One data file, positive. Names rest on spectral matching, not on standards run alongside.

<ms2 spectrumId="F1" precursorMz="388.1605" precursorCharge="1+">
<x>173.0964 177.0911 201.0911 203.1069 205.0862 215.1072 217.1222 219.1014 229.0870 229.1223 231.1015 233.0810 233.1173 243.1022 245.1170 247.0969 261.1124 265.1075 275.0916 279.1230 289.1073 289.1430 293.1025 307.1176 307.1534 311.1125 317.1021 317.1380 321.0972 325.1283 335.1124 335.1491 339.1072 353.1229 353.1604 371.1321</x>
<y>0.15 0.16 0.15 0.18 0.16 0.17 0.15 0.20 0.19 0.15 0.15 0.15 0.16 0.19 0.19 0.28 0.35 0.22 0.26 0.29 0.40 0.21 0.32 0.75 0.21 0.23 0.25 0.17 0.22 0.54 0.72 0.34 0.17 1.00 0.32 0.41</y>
<label>"" "C11H13O2+" "C13H13O2+ loss of C4H13NO7" "C13H15O2+ loss of C4H11NO7" "C12H13O3+ loss of C5H13NO6" "C14H15O2+ loss of C3H11NO7" "C14H17O2+ loss of C3H9NO7" "C13H15O3+ loss of C4H11NO6" "C14H13O3+ loss of C3H13NO6" "C15H17O2+ loss of C2H9NO7" "C14H15O3+ loss of C3H11NO6" "" "C14H17O3+ loss of C3H9NO6" "C15H15O3+ loss of C2H11NO6" "C15H17O3+ loss of C2H9NO6" "C14H15O4+ loss of C3H11NO5" "C15H17O4+ loss of C2H9NO5" "C14H17O5+ loss of C3H9NO4" "C15H15O5+ loss of C2H11NO4" "C15H19O5+ loss of C2H7NO4" "C16H17O5+ loss of CH9NO4" "" "C15H17O6+ loss of C2H9NO3" "C16H19O6+ loss of CH7NO3" "" "C15H19O7+ loss of C2H7NO2" "C17H17O6+ loss of H9NO3" "" "C16H17O7+ loss of CH9NO2" "C16H21O7+ loss of CH5NO2" "C17H19O7+ loss of 2 H2O + NH3" "" "C16H19O8+ loss of CH7NO" "C17H21O8+ loss of H2O + NH3" "" ""</label>
</ms2>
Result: C17H26NO9+; most likely C17H22O9 as [M+NH4]+. No structure assigned. Likely class: Prenol lipids. Observed at 4.1 min.

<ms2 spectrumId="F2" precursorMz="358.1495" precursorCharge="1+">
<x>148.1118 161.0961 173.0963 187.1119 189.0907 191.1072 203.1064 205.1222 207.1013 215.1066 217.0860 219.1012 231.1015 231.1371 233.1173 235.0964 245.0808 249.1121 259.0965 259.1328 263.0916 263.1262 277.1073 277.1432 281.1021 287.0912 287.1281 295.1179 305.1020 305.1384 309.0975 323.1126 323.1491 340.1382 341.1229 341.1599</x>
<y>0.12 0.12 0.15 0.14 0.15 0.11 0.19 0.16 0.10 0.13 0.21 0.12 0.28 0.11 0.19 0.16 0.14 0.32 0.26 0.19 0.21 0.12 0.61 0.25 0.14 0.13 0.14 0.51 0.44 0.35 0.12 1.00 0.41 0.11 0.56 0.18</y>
<label>"" "C11H13O+ loss of C5H11NO7" "" "C13H15O+ loss of C3H9NO7" "C12H13O2+ loss of C4H11NO6" "C12H15O2+ loss of C4H9NO6" "C13H15O2+ loss of C3H9NO6" "C13H17O2+ loss of C3H7NO6" "C12H15O3+ loss of C4H9NO5" "C14H15O2+ loss of C2H9NO6" "C13H13O3+ loss of C3H11NO5" "C13H15O3+ loss of C3H9NO5" "C14H15O3+ loss of C2H9NO5" "" "C14H17O3+ loss of C2H7NO5" "C13H15O4+ loss of C3H9NO4" "C14H13O4+ loss of C2H11NO4" "C14H17O4+ loss of C2H7NO4" "C15H15O4+ loss of CH9NO4" "" "C14H15O5+ loss of C2H9NO3" "" "C15H17O5+ loss of CH7NO3" "" "C14H17O6+ loss of C2H7NO2" "C16H15O5+ loss of H9NO3" "" "C15H19O6+ loss of CH5NO2" "C16H17O6+ loss of 2 H2O + NH3" "" "C15H17O7+ loss of CH7NO" "C16H19O7+ loss of H2O + NH3" "" "" "C16H21O8+ loss of NH3" ""</label>
</ms2>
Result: Composition C16H24NO8+; not identified further. Observed at 4.1 min.

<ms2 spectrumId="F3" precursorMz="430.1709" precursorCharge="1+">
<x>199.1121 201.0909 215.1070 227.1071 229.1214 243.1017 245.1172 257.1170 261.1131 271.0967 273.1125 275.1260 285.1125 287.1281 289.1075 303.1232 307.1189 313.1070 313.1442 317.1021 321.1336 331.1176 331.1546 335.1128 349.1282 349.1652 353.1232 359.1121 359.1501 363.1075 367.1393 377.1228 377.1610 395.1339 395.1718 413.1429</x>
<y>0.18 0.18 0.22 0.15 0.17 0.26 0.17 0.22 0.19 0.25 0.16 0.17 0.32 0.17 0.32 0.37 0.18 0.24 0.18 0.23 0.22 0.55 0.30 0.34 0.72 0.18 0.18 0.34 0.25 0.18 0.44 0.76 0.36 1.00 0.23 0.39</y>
<label>"C14H15O+" "C13H13O2+" "C14H15O2+" "C15H15O2+" "" "" "C15H17O3+ loss of C4H11NO7" "C16H17O3+ loss of C3H11NO7" "C15H17O4+ loss of C4H11NO6" "C16H15O4+ loss of C3H13NO6" "C16H17O4+ loss of C3H11NO6" "" "C17H17O4+ loss of C2H11NO6" "C17H19O4+ loss of C2H9NO6" "C16H17O5+ loss of C3H11NO5" "C17H19O5+ loss of C2H9NO5" "C16H19O6+ loss of C3H9NO4" "C18H17O5+ loss of CH11NO5" "" "C17H17O6+ loss of C2H11NO4" "C17H21O6+ loss of C2H7NO4" "C18H19O6+ loss of CH9NO4" "" "C17H19O7+ loss of C2H9NO3" "C18H21O7+ loss of CH7NO3" "" "C17H21O8+ loss of C2H7NO2" "C19H19O7+ loss of H9NO3" "" "C18H19O8+ loss of CH9NO2" "C18H23O8+ loss of CH5NO2" "C19H21O8+ loss of 2 H2O + NH3" "" "C19H23O9+ loss of H2O + NH3" "" ""</label>
</ms2>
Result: C19H28NO10+; most likely C19H24O10 as [M+NH4]+. No structure assigned. Observed at 4.1 min.

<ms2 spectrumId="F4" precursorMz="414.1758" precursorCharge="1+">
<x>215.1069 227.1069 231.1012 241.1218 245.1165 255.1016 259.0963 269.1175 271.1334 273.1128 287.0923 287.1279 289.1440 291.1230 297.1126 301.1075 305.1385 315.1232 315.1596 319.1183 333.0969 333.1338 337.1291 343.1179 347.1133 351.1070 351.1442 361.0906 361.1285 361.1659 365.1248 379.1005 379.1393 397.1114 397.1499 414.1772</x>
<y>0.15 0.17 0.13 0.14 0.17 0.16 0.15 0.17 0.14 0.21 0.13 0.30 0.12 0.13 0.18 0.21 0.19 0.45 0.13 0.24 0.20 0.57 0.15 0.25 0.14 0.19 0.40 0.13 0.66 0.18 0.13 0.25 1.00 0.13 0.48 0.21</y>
<label>"C14H15O2+ loss of C5H13NO7" "C15H15O2+ loss of C4H13NO7" "" "" "" "C16H15O3+ loss of C3H13NO6" "" "C17H17O3+ loss of C2H11NO6" "C17H19O3+ loss of C2H9NO6" "C16H17O4+ loss of C3H11NO5" "C16H15O5+ loss of C3H13NO4" "C17H19O4+ loss of C2H9NO5" "C17H21O4+ loss of C2H7NO5" "C16H19O5+ loss of C3H9NO4" "C18H17O4+ loss of CH11NO5" "C17H17O5+ loss of C2H11NO4" "C17H21O5+ loss of C2H7NO4" "C18H19O5+ loss of CH9NO4" "" "C17H19O6+ loss of C2H9NO3" "C17H17O7+ loss of C2H11NO2" "C18H21O6+ loss of CH7NO3" "C17H21O7+ loss of C2H7NO2" "C19H19O6+ loss of H9NO3" "C18H19O7+ loss of CH9NO2" "C17H19O8+ loss of C2H9NO" "C18H23O7+ loss of CH5NO2" "" "C19H21O7+ loss of 2 H2O + NH3" "" "C18H21O8+ loss of CH7NO" "" "C19H23O8+ loss of H2O + NH3" "" "C19H25O9+ loss of NH3" "C19H28NO9+ (precursor)"</label>
</ms2>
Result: C19H28NO9+; most likely C19H24O9 as [M+NH4]+. No structure assigned. Observed at 4.1 min.

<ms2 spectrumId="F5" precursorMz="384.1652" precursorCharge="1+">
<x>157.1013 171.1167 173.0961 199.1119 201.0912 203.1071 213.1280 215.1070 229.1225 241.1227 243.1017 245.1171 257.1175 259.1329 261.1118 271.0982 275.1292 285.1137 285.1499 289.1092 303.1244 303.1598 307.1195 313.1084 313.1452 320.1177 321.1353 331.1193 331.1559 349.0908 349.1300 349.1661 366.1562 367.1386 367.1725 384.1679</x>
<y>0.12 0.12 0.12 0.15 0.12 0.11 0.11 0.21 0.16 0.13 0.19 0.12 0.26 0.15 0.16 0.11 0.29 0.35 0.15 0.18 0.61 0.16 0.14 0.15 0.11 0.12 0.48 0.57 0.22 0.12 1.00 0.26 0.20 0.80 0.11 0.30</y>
<label>"C12H13+" "C13H15+" "" "C14H15O+ loss of C4H11NO7" "C13H13O2+ loss of C5H13NO6" "C13H15O2+ loss of C5H11NO6" "C15H17O+ loss of C3H9NO7" "C14H15O2+ loss of C4H11NO6" "C15H17O2+ loss of C3H9NO6" "C16H17O2+ loss of C2H9NO6" "C15H15O3+ loss of C3H11NO5" "C15H17O3+ loss of C3H9NO5" "C16H17O3+ loss of C2H9NO5" "C16H19O3+ loss of C2H7NO5" "C15H17O4+ loss of C3H9NO4" "C16H15O4+ loss of C2H11NO4" "C16H19O4+ loss of C2H7NO4" "C17H17O4+ loss of CH9NO4" "" "" "C17H19O5+ loss of CH7NO3" "" "C16H19O6+ loss of C2H7NO2" "C18H17O5+ loss of H9NO3" "" "" "C17H21O6+ loss of CH5NO2" "C18H19O6+ loss of 2 H2O + NH3" "" "" "C18H21O7+ loss of H2O + NH3" "" "C18H24NO7+ loss of H2O" "C18H23O8+ loss of NH3" "" "C18H26NO8+ (precursor)"</label>
</ms2>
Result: Composition C18H26NO8+; not identified further. Observed at 4.2 min.

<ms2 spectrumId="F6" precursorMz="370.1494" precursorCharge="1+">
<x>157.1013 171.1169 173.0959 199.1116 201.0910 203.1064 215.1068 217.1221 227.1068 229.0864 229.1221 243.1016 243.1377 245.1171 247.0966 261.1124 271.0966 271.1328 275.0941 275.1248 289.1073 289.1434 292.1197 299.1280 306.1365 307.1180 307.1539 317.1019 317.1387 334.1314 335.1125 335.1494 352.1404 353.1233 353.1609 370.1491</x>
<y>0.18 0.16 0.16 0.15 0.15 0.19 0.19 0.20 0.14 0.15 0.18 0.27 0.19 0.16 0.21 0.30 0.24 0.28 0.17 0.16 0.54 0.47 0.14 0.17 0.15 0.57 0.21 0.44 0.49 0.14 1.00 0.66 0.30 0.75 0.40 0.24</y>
<label>"C12H13+" "C13H15+ loss of C4H9NO8" "" "C14H15O+ loss of C3H9NO7" "C13H13O2+ loss of C4H11NO6" "C13H15O2+ loss of C4H9NO6" "C14H15O2+ loss of C3H9NO6" "C14H17O2+ loss of C3H7NO6" "C15H15O2+ loss of C2H9NO6" "C14H13O3+ loss of C3H11NO5" "C15H17O2+ loss of C2H7NO6" "C15H15O3+ loss of C2H9NO5" "C16H19O2+ loss of CH5NO6" "C15H17O3+ loss of C2H7NO5" "C14H15O4+ loss of C3H9NO4" "C15H17O4+ loss of C2H7NO4" "C16H15O4+ loss of CH9NO4" "" "" "" "C16H17O5+ loss of CH7NO3" "" "C15H18NO5+ loss of C2H6O3" "" "" "C16H19O6+ loss of CH5NO2" "" "C17H17O6+ loss of 2 H2O + NH3" "" "" "C17H19O7+ loss of H2O + NH3" "" "C17H22NO7+ loss of H2O" "C17H21O8+ loss of NH3" "" "C17H24NO8+ (precursor)"</label>
</ms2>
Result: Composition C17H24NO8+; not identified further. Observed at 4.2 min.

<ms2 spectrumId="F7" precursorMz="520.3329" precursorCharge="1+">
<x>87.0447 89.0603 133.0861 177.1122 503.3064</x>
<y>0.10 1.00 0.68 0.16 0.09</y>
<label>"C4H7O2+" "C4H9O2+" "C6H13O3+" "C8H17O4+" "C22H47O12+ loss of NH3"</label>
</ms2>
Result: [M+NH4]+, C22H46O12, OCCOCCOCCOCCOCCOCCOCCOCCOCCOCCOCCO, undecaethylene glycol [level 2]. Belongs to Organooxygen compounds. Observed at 4.2 min.

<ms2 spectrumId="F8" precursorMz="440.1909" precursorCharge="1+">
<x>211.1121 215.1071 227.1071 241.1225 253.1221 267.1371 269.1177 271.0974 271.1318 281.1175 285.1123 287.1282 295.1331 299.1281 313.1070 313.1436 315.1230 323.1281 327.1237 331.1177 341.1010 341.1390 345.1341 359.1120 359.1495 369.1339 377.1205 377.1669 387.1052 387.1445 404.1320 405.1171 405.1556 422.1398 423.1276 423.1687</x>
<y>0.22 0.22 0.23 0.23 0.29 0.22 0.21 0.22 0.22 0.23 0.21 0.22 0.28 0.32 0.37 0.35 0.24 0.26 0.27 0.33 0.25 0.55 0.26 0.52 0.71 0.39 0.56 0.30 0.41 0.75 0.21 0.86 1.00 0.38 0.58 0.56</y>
<label>"C15H15O+" "C14H15O2+" "C15H15O2+" "C16H17O2+ loss of C5H13NO7" "" "" "" "" "" "C18H17O3+ loss of C3H13NO6" "" "C17H19O4+ loss of C4H11NO5" "C19H19O3+ loss of C2H11NO6" "C18H19O4+ loss of C3H11NO5" "C18H17O5+ loss of C3H13NO4" "C19H21O4+ loss of C2H9NO5" "C18H19O5+ loss of C3H11NO4" "C20H19O4+ loss of CH11NO5" "C19H19O5+ loss of C2H11NO4" "C18H19O6+ loss of C3H11NO3" "" "C20H21O5+ loss of CH9NO4" "C19H21O6+ loss of C2H9NO3" "" "C20H23O6+ loss of CH7NO3" "C21H21O6+ loss of H9NO3" "" "" "" "C21H23O7+ loss of 2 H2O + NH3" "" "" "C21H25O8+ loss of H2O + NH3" "" "" ""</label>
</ms2>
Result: Composition C21H30NO9+; not identified further. Observed at 4.2 min.

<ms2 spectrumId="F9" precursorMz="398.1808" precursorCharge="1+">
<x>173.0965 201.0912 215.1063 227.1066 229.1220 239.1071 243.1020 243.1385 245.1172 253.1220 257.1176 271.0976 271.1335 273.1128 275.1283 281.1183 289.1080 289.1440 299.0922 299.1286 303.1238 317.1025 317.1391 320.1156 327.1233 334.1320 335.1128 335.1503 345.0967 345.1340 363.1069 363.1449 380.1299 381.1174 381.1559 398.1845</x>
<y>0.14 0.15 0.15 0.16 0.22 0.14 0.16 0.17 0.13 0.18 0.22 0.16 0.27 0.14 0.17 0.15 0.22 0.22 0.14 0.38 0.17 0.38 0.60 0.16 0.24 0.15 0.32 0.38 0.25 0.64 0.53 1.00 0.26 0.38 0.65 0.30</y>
<label>"" "C13H13O2+ loss of C6H15NO6" "C14H15O2+ loss of C5H13NO6" "" "C15H17O2+ loss of C4H11NO6" "C16H15O2+ loss of C3H13NO6" "" "C16H19O2+ loss of C3H9NO6" "C15H17O3+ loss of C4H11NO5" "C17H17O2+ loss of C2H11NO6" "C16H17O3+ loss of C3H11NO5" "C16H15O4+ loss of C3H13NO4" "C17H19O3+ loss of C2H9NO5" "C16H17O4+ loss of C3H11NO4" "C16H19O4+ loss of C3H9NO4" "C18H17O3+ loss of CH11NO5" "C16H17O5+ loss of C3H11NO3" "C17H21O4+ loss of C2H7NO4" "C17H15O5+ loss of C2H13NO3" "C18H19O4+ loss of CH9NO4" "C17H19O5+ loss of C2H9NO3" "C17H17O6+ loss of C2H11NO2" "C18H21O5+ loss of CH7NO3" "" "C19H19O5+ loss of H9NO3" "" "C17H19O7+ loss of C2H9NO" "C18H23O6+ loss of CH5NO2" "" "C19H21O6+ loss of 2 H2O + NH3" "" "C19H23O7+ loss of H2O + NH3" "" "" "C19H25O8+ loss of NH3" "C19H28NO8+ (precursor)"</label>
</ms2>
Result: C19H28NO8+; most likely C19H24O8 as [M+NH4]+. No structure assigned. Observed at 4.2 min.

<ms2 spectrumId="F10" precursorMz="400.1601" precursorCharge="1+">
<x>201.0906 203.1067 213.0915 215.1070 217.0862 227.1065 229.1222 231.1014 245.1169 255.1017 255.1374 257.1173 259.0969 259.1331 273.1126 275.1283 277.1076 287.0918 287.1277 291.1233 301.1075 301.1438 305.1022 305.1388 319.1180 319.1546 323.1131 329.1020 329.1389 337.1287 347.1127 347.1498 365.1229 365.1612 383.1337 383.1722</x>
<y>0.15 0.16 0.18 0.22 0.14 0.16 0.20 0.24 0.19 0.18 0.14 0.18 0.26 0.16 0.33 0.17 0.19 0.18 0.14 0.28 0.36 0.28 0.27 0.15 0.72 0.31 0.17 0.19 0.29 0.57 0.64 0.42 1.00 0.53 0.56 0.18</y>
<label>"C13H13O2+ loss of C5H13NO7" "C13H15O2+ loss of C5H11NO7" "C14H13O2+ loss of C4H13NO7" "C14H15O2+ loss of C4H11NO7" "C13H13O3+ loss of C5H13NO6" "C15H15O2+ loss of C3H11NO7" "C15H17O2+ loss of C3H9NO7" "C14H15O3+ loss of C4H11NO6" "C15H17O3+ loss of C3H9NO6" "C16H15O3+ loss of C2H11NO6" "" "C16H17O3+ loss of C2H9NO6" "C15H15O4+ loss of C3H11NO5" "C16H19O3+ loss of C2H7NO6" "C16H17O4+ loss of C2H9NO5" "C16H19O4+ loss of C2H7NO5" "C15H17O5+ loss of C3H9NO4" "C16H15O5+ loss of C2H11NO4" "C17H19O4+ loss of CH7NO5" "C16H19O5+ loss of C2H7NO4" "C17H17O5+ loss of CH9NO4" "" "C16H17O6+ loss of C2H9NO3" "C17H21O5+ loss of CH5NO4" "C17H19O6+ loss of CH7NO3" "" "C16H19O7+ loss of C2H7NO2" "C18H17O6+ loss of H9NO3" "" "C17H21O7+ loss of CH5NO2" "C18H19O7+ loss of 2 H2O + NH3" "" "C18H21O8+ loss of H2O + NH3" "" "C18H23O9+ loss of NH3" ""</label>
</ms2>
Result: Composition C18H26NO9+; not identified further. Observed at 4.2 min.

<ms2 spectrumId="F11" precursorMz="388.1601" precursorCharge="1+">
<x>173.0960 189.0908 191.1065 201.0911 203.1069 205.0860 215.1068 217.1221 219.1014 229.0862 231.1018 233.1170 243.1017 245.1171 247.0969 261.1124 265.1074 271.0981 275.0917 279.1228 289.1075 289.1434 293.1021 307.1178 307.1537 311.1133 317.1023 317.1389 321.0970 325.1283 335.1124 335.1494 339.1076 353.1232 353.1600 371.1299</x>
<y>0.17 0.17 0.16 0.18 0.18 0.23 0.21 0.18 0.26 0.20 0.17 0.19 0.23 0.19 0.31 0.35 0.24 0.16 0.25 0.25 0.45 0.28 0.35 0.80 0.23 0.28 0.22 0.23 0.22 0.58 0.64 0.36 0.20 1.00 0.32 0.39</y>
<label>"" "C12H13O2+ loss of C5H13NO7" "C12H15O2+ loss of C5H11NO7" "C13H13O2+ loss of C4H13NO7" "C13H15O2+ loss of C4H11NO7" "C12H13O3+ loss of C5H13NO6" "C14H15O2+ loss of C3H11NO7" "C14H17O2+ loss of C3H9NO7" "C13H15O3+ loss of C4H11NO6" "C14H13O3+ loss of C3H13NO6" "C14H15O3+ loss of C3H11NO6" "C14H17O3+ loss of C3H9NO6" "C15H15O3+ loss of C2H11NO6" "C15H17O3+ loss of C2H9NO6" "C14H15O4+ loss of C3H11NO5" "C15H17O4+ loss of C2H9NO5" "C14H17O5+ loss of C3H9NO4" "C16H15O4+ loss of CH11NO5" "C15H15O5+ loss of C2H11NO4" "C15H19O5+ loss of C2H7NO4" "C16H17O5+ loss of CH9NO4" "" "C15H17O6+ loss of C2H9NO3" "C16H19O6+ loss of CH7NO3" "" "C15H19O7+ loss of C2H7NO2" "C17H17O6+ loss of H9NO3" "" "C16H17O7+ loss of CH9NO2" "C16H21O7+ loss of CH5NO2" "C17H19O7+ loss of 2 H2O + NH3" "" "C16H19O8+ loss of CH7NO" "C17H21O8+ loss of H2O + NH3" "" ""</label>
</ms2>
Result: C17H26NO9+; most likely C17H22O9 as [M+NH4]+. No structure assigned. Observed at 4.2 min.

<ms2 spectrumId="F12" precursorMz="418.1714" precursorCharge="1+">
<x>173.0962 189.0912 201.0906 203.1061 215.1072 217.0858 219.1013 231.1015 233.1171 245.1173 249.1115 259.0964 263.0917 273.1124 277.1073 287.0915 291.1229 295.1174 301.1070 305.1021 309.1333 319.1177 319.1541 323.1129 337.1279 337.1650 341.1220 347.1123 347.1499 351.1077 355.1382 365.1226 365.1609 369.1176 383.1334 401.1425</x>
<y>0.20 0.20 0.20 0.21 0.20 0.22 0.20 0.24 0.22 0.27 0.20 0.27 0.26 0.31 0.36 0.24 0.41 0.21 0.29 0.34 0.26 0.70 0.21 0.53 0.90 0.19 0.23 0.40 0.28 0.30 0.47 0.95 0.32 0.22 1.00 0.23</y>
<label>"" "C12H13O2+" "C13H13O2+" "" "C14H15O2+" "C13H13O3+" "C13H15O3+ loss of C5H13NO7" "" "C14H17O3+ loss of C4H11NO7" "C15H17O3+ loss of C3H11NO7" "" "C15H15O4+ loss of C3H13NO6" "" "C16H17O4+ loss of C2H11NO6" "C15H17O5+ loss of C3H11NO5" "C16H15O5+ loss of C2H13NO5" "C16H19O5+ loss of C2H9NO5" "C15H19O6+ loss of C3H9NO4" "C17H17O5+ loss of CH11NO5" "C16H17O6+ loss of C2H11NO4" "C16H21O6+ loss of C2H7NO4" "C17H19O6+ loss of CH9NO4" "" "C16H19O7+ loss of C2H9NO3" "C17H21O7+ loss of CH7NO3" "" "" "C18H19O7+ loss of H9NO3" "" "C17H19O8+ loss of CH9NO2" "C17H23O8+ loss of CH5NO2" "C18H21O8+ loss of 2 H2O + NH3" "" "C17H21O9+ loss of CH7NO" "C18H23O9+ loss of H2O + NH3" ""</label>
</ms2>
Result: C18H28NO10+; most likely C18H24O10 as [M+NH4]+. No structure assigned. Observed at 4.3 min.

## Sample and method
Source given for the study: environmental samples
Mass spectrometer: Q Exactive
Study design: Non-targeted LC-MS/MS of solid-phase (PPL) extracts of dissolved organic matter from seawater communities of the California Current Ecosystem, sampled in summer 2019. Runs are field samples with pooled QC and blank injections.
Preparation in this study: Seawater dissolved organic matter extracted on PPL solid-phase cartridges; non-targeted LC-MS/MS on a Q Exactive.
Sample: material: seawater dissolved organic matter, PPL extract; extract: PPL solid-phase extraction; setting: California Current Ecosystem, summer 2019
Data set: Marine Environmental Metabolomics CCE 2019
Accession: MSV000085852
